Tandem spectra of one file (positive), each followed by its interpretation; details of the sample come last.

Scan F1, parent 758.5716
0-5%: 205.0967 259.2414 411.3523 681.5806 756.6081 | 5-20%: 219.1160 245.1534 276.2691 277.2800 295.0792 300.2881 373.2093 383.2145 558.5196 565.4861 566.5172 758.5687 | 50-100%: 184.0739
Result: Peaks explained: 300.2881 C18H38NO2+, 276.2691 C19H34N+, 219.1160 C17H15+, 184.0739 C5H15NO4P+. phosphatidylcholine; PC 34:2; C42H80NO8P; [M+H]+. RT = 611 s

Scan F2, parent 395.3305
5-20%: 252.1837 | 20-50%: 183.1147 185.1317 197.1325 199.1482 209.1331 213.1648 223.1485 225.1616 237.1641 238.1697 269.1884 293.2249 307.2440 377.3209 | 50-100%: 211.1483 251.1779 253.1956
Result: Fragment formulas: 253.1956 C19H25+, 223.1485 C17H19+, 211.1483 C16H19+, 199.1482 C15H19+. Composition C28H43O+; not identified further. Estimated probability 1.00. RT = 536 s.
Chance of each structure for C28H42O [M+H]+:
  CC(C)C(C)C=CC(C)C1CC=C2C3=C(CCC21C)C1(C)CCC(O)CC1=CC3 11%
  other 89%

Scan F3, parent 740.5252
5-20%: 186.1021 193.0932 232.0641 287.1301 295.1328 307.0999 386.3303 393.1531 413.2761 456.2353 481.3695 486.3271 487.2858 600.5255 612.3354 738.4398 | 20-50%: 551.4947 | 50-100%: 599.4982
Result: Lipid: PE 36:4 (C41H74NO8P, [M+H]+). RT = 466 s

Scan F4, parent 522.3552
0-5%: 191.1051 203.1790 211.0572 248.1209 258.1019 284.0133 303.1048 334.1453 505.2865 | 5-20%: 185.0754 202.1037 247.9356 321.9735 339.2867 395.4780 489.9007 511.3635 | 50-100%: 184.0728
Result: Main product ions: 203.1790 C15H23+, 184.0728 C5H15NO4P+. Composition C26H53NO7P+; not identified further. Class: Glycerophospholipids. Estimated probability 0.99. RT = 397 s

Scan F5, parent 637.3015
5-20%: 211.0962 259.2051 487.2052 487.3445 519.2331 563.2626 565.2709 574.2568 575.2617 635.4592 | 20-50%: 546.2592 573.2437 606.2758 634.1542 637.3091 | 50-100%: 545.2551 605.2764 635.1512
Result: Fragment formulas: 605.2764 C36H37N4O5+, 545.2551 C34H33N4O3+, 211.0962 C11H15O4+. C37H41N4O6+; most likely C37H40N4O6 as [M+H]+. No structure assigned. Class: Tetrapyrroles and derivatives. Estimated probability 0.92. RT = 546 s.
Chance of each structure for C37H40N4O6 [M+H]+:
  C=Cc1c(C)c2cc3[nH]c(cc4nc(c(CC(=O)OC)c5nc(cc1[nH]2)C(C)=C5C(=O)OC)C(CCC(=O)OC)C4C)c(C)c3C=C 33%
  C=Cc1cc2cc3[nH]c(cc4nc(cc5nc(cc1[nH]2)C(C)=C5CCC(=O)OC)C(CCC(=O)OC)=C4C)c(C)c3CCC(=O)OC 3%
  other 64%

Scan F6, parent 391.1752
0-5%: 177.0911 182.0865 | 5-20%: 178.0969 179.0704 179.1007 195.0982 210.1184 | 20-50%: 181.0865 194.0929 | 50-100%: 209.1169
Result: Assigned ions: 209.1169 C12H17O3+, 181.0865 C10H13O3+. C21H27O7+; most likely C21H26O7 as [M+H]+. No structure assigned. Class: Benzene and substituted derivatives. Estimated probability 0.98. RT = 341 s.
Chance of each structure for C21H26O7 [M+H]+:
  COc1cc(CC(C)Oc2c(OC)cc(C=O)cc2OC)cc(OC)c1OC 37%
  COC(=O)c1ccc(OC(C)Cc2cc(OC)c(OC)c(OC)c2)c(OC)c1 (in silico) 5%
  other 58%

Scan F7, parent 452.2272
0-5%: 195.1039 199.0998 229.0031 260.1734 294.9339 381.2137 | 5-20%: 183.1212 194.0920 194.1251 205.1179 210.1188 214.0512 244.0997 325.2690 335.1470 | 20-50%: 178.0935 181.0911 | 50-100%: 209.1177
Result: Main product ions: 335.1470 C18H23O6+, 209.1177 C12H17O3+. Composition C23H34NO8+; not identified further. Estimated probability 0.97. RT = 318 s

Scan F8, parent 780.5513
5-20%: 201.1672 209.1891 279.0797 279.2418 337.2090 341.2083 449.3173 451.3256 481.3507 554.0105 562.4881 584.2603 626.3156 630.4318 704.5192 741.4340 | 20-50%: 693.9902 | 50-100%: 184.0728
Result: Main product ions: 279.0797 C21H11O+, 184.0728 C5H15NO4P+. Level 3: PC 36:5 | C44H78NO8P | [M+H]+. RT = 481 s

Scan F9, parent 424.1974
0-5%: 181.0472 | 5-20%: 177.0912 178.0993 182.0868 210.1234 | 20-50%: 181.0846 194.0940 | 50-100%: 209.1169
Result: Main product ions: 209.1169 C12H17O3+, 177.0912 C11H13O2+. C21H30NO8+; most likely C21H26O8 as [M+NH4]+. No structure assigned. Class: Benzene and substituted derivatives. Estimated probability 0.92. RT = 311 s.
Chance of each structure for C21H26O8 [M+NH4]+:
  COc1cc(CC(C)Oc2c(OC)cc(C(=O)O)cc2OC)cc(OC)c1OC (in silico) 11%
  CCC(OC(=O)c1cc(O)c(OC)c(OC)c1)c1cc(OC)c(OC)c(OC)c1 (in silico) 4%
  other 85%

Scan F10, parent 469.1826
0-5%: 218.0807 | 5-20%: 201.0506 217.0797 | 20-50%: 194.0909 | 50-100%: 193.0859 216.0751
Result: C24H30NaO8+; most likely C24H30O8 as [M+Na]+. No structure assigned. Estimated probability 0.95. RT = 360 s

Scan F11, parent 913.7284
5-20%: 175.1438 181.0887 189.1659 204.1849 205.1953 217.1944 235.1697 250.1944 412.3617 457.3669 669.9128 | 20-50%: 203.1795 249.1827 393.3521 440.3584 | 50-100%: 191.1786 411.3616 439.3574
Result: Peaks explained: 439.3574 C30H47O2+, 411.3616 C29H47O+, 393.3521 C29H45+, 235.1697 C15H23O2+, 203.1795 C15H23+, 191.1786 C14H23+. Composition C60H97O6+; not identified further. Estimated probability 0.96. RT = 475 s

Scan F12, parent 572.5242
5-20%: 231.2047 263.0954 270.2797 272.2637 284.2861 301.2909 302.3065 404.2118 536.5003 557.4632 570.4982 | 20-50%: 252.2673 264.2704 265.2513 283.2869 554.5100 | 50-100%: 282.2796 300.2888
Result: Fragment formulas: 300.2888 C18H38NO2+, 282.2796 C18H36NO+, 265.2513 C18H33O+, 252.2673 C17H34N+. C34H70NO5+; most likely C34H69NO5 as [M+H]+. No structure assigned. Estimated probability 0.93. RT = 609 s

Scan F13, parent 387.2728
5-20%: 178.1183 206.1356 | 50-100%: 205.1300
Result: Composition C20H36N4NaO2+; not identified further. Estimated probability 0.98. RT = 220 s

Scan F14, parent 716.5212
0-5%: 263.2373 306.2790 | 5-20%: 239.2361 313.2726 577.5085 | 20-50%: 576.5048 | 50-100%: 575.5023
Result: Fragments: 575.5023 C37H67O4+, 239.2361 C16H31O+. Fragments are those of a phosphatidylethanolamine. Mass fits PE 34:2, C39H74NO8P, as [M+H]+. RT = 514 s

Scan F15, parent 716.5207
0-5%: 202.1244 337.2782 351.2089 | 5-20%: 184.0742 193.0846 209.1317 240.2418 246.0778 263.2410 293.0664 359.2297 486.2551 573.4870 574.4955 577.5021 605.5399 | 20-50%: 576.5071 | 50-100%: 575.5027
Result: Peaks explained: 575.5027 C37H67O4+, 574.4955 C33H69NO4P+, 573.4870 C37H65O4+, 209.1317 C16H17+. Composition C39H75NO8P+; not identified further. Class: Glycerophospholipids. Estimated probability 1.00. RT = 502 s

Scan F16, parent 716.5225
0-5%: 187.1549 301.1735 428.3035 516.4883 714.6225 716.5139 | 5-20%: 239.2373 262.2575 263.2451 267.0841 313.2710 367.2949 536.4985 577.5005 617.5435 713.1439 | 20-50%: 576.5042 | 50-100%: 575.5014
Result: Main product ions: 575.5014 C37H67O4+, 239.2373 C16H31O+. Lipid: PE 34:2 (C39H74NO8P, [M+H]+). RT = 577 s

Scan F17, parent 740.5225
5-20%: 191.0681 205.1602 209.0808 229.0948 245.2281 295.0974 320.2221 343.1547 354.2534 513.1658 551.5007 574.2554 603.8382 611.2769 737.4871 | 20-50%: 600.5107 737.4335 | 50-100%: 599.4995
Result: Assigned ions: 600.5107 C35H71NO4P+, 551.5007 C35H67O4+, 343.1547 C20H23O5+, 295.0974 C18H15O4+. [M+H]+ of PE 36:4, C41H74NO8P (rule-based lipid annotation). RT = 491 s

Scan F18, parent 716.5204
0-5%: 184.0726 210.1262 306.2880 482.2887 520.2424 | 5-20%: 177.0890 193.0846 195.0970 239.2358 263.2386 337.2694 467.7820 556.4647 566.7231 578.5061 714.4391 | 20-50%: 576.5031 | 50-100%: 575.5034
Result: Fragments: 575.5034 C37H67O4+, 482.2887 C22H45NO8P+, 239.2358 C16H31O+, 210.1262 C8H21NO3P+. PE 34:2, C39H74NO8P, [M+H]+; phosphatidylethanolamine by its class-specific fragments. RT = 503 s

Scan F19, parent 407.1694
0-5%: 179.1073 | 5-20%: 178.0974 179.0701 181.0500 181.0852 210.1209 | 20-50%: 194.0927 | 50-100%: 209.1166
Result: C21H27O8+; most likely C21H26O8 as [M+H]+. No structure assigned. Class: Benzene and substituted derivatives. Estimated probability 0.96. RT = 311 s.
Chance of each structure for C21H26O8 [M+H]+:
  COc1cc(CC(C)Oc2c(OC)cc(C(=O)O)cc2OC)cc(OC)c1OC (in silico) 15%
  other 85%

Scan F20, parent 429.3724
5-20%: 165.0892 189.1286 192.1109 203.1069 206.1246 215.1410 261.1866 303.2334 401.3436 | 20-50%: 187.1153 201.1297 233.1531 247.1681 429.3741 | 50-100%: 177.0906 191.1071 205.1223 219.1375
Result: Fragment formulas: 247.1681 C16H23O2+, 233.1531 C15H21O2+, 219.1375 C14H19O2+, 205.1223 C13H17O2+, 191.1071 C12H15O2+, 177.0906 C11H13O2+. Composition C29H49O2+; not identified further. Estimated probability 0.91. RT = 604 s.
Chance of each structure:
  Cc1c(C)c2c(c(C)c1O)C=CC(C)(CCCC(C)CCCC(C)CCCC(C)C)O2 as [M+H]+ 14%
  Tocopherylquinone, CC1=C(C)C(=O)C(CCC(C)(O)CCCC(C)CCCC(C)CCCC(C)C)=C(C)C1=O as [M+H-H2O]+ 4%
  other 82%

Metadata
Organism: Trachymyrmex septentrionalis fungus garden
Mass spectrometer: maXis
Sample metadata: extract: dichloromethane/methanol; method: C18 reversed phase, ESI, maXis Q-TOF; material: fungus garden
Data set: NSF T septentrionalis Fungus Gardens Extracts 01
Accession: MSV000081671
